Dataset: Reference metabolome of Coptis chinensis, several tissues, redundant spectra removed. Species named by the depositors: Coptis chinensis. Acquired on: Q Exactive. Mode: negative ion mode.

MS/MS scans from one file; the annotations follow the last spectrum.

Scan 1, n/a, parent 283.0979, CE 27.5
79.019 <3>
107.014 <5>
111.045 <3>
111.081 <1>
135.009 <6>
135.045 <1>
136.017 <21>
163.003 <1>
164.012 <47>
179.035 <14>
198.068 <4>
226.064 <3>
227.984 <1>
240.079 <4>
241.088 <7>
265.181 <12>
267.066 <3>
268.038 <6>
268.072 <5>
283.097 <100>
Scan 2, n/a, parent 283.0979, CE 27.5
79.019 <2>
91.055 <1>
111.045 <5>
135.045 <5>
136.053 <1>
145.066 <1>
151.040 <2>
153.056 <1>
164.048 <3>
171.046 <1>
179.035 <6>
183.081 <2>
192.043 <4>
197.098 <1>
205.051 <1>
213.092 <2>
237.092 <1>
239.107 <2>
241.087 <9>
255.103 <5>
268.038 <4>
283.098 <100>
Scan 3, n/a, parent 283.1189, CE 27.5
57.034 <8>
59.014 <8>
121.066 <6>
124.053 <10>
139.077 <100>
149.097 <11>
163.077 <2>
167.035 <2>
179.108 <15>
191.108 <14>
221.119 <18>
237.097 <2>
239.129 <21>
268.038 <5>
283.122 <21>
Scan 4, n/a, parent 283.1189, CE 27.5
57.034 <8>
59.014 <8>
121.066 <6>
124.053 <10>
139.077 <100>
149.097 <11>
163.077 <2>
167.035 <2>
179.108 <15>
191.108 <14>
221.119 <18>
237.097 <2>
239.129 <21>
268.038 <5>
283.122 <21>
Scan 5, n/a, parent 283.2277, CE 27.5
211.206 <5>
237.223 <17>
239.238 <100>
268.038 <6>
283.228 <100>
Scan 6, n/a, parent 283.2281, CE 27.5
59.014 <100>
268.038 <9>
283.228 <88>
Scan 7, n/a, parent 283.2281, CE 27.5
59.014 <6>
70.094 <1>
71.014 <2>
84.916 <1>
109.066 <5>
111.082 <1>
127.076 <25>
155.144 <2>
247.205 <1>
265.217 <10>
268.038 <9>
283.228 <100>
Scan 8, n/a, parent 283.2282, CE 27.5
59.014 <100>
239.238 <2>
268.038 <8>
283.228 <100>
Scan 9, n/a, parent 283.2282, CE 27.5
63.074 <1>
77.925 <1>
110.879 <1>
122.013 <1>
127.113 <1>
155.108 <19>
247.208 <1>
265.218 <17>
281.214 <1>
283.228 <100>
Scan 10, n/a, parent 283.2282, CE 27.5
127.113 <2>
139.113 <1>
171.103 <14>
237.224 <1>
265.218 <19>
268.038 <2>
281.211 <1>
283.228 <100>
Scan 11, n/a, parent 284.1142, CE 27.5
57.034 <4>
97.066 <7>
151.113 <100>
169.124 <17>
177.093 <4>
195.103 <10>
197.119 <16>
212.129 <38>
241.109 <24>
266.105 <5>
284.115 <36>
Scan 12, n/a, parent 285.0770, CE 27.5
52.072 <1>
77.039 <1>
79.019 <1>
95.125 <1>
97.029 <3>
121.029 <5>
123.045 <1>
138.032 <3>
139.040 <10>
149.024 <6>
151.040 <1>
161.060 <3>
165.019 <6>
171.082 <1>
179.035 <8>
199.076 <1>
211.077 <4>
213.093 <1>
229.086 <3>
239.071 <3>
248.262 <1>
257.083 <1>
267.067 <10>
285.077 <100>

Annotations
1 (283.0979): Composition C17H15O4-; not identified further.
Annotated peaks: m/z 283.097 C17H15O4- (precursor); m/z 267.066 C16H11O4- loss of CH4; m/z 241.088 C15H13O3- loss of C2H2O; m/z 179.035 C9H7O4- loss of C8H8; m/z 136.017 C7H4O3-•; m/z 111.045 C6H7O2- loss of C11H8O2; m/z 79.019 C5H3O-
2 (283.0979): Composition C17H15O4-; not identified further.
Annotated peaks: m/z 283.098 C17H15O4- (precursor); m/z 255.103 C16H15O3- loss of CO; m/z 241.087 C15H13O3- loss of C2H2O; m/z 239.107 C16H15O2- loss of CO2; m/z 237.092 C16H13O2- loss of CH2O2; m/z 213.092 C14H13O2- loss of C3H2O2; m/z 205.051 C11H9O4- loss of C6H6; m/z 197.098 C14H13O- loss of C3H2O3; m/z 192.043 C10H8O4-•; m/z 183.081 C13H11O- loss of C4H4O3; m/z 179.035 C9H7O4- loss of C8H8; m/z 171.046 C11H7O2- loss of C6H8O2; m/z 164.048 C9H8O3-•; m/z 153.056 C8H9O3- loss of C9H6O; m/z 151.040 C8H7O3- loss of C9H8O; m/z 145.066 C10H9O- loss of C7H6O3; m/z 135.045 C8H7O2- loss of C9H8O2; m/z 111.045 C6H7O2- loss of C11H8O2; m/z 91.055 C7H7- loss of C10H8O4; m/z 79.019 C5H3O-
3 (283.1189): C14H19O6-; most likely C14H20O6 as [M-H]-. No structure assigned.
Annotated peaks: m/z 239.129 C13H19O4- loss of CO2; m/z 221.119 C13H17O3- loss of CH2O3; m/z 191.108 C12H15O2- loss of C2H4O4; m/z 179.108 C11H15O2- loss of C3H4O4; m/z 149.097 C10H13O- loss of C4H6O5; m/z 139.077 C8H11O2- loss of C6H8O4; m/z 124.053 C7H8O2-•; m/z 121.066 C8H9O- loss of C6H10O5; m/z 59.014 C2H3O2-; m/z 57.034 C3H5O-
4 (283.1189): C14H19O6-; most likely C14H20O6 as [M-H]-. No structure assigned.
Annotated peaks: m/z 239.129 C13H19O4- loss of CO2; m/z 221.119 C13H17O3- loss of CH2O3; m/z 191.108 C12H15O2- loss of C2H4O4; m/z 179.108 C11H15O2- loss of C3H4O4; m/z 149.097 C10H13O- loss of C4H6O5; m/z 139.077 C8H11O2- loss of C6H8O4; m/z 124.053 C7H8O2-•; m/z 121.066 C8H9O- loss of C6H10O5; m/z 59.014 C2H3O2-; m/z 57.034 C3H5O-
5 (283.2277): Composition C17H31O3-; not identified further.
Annotated peaks: m/z 283.228 C17H31O3- (precursor); m/z 239.238 C16H31O- loss of CO2; m/z 237.223 C16H29O- loss of CH2O2; m/z 211.206 C14H27O- loss of C3H4O2
6 (283.2281): Composition C17H31O3-; not identified further.
Annotated peaks: m/z 283.228 C17H31O3- (precursor); m/z 59.014 C2H3O2-
7 (283.2281): Composition C17H31O3-; not identified further. Class: Fatty Acyls.
Annotated peaks: m/z 283.228 C17H31O3- (precursor); m/z 265.217 C17H29O2- loss of H2O; m/z 155.144 C10H19O- loss of C7H12O2; m/z 127.076 C7H11O2- loss of C10H20O; m/z 109.066 C7H9O- loss of C10H22O2; m/z 71.014 C3H3O2-; m/z 59.014 C2H3O2-
8 (283.2282): Composition C17H31O3-; not identified further.
Annotated peaks: m/z 283.228 C17H31O3- (precursor); m/z 59.014 C2H3O2-
9 (283.2282): Composition C17H31O3-; not identified further.
Annotated peaks: m/z 283.228 C17H31O3- (precursor); m/z 265.218 C17H29O2- loss of H2O; m/z 155.108 C9H15O2- loss of C8H16O; m/z 127.113 C8H15O- loss of C9H16O2
10 (283.2282): Composition C17H31O3-; not identified further.
Annotated peaks: m/z 283.228 C17H31O3- (precursor); m/z 265.218 C17H29O2- loss of H2O; m/z 171.103 C9H15O3- loss of C8H16; m/z 127.113 C8H15O- loss of C9H16O2
11 (284.1142): Tentative composition C13H18NO6-.
Annotated peaks: m/z 284.115 C13H18NO6- (precursor); m/z 266.105 C13H16NO5- loss of H2O; m/z 241.109 C12H17O5- loss of HNCO; m/z 212.129 C11H18NO3- loss of C2O3; m/z 197.119 C11H17O3- loss of C2HNO3; m/z 195.103 C11H15O3- loss of C2H3NO3; m/z 177.093 C11H13O2- loss of C2H5NO4; m/z 169.124 C10H17O2- loss of C3HNO4; m/z 151.113 C10H15O- loss of C3H3NO5; m/z 97.066 C6H9O- loss of C7H9NO5; m/z 57.034 C3H5O-
12 (285.0770): Composition C16H13O5-; not identified further.
Annotated peaks: m/z 285.077 C16H13O5- (precursor); m/z 267.067 C16H11O4- loss of H2O; m/z 257.083 C15H13O4- loss of CO; m/z 239.071 C15H11O3- loss of CH2O2; m/z 229.086 C14H13O3- loss of C2O2; m/z 213.093 C14H13O2- loss of C2O3; m/z 211.077 C14H11O2- loss of C2H2O3; m/z 199.076 C13H11O2- loss of C3H2O3; m/z 179.035 C9H7O4- loss of C7H6O; m/z 171.082 C12H11O- loss of C4H2O4; m/z 165.019 C8H5O4- loss of C8H8O; m/z 161.060 C10H9O2- loss of C6H4O3; m/z 151.040 C8H7O3- loss of C8H6O2; m/z 149.024 C8H5O3- loss of C8H8O2; m/z 139.040 C7H7O3- loss of C9H6O2; m/z 138.032 C7H6O3-•; m/z 123.045 C7H7O2- loss of C9H6O3; m/z 121.029 C7H5O2- loss of C9H8O3; m/z 97.029 C5H5O2- loss of C11H8O3; m/z 79.019 C5H3O-; m/z 77.039 C6H5-
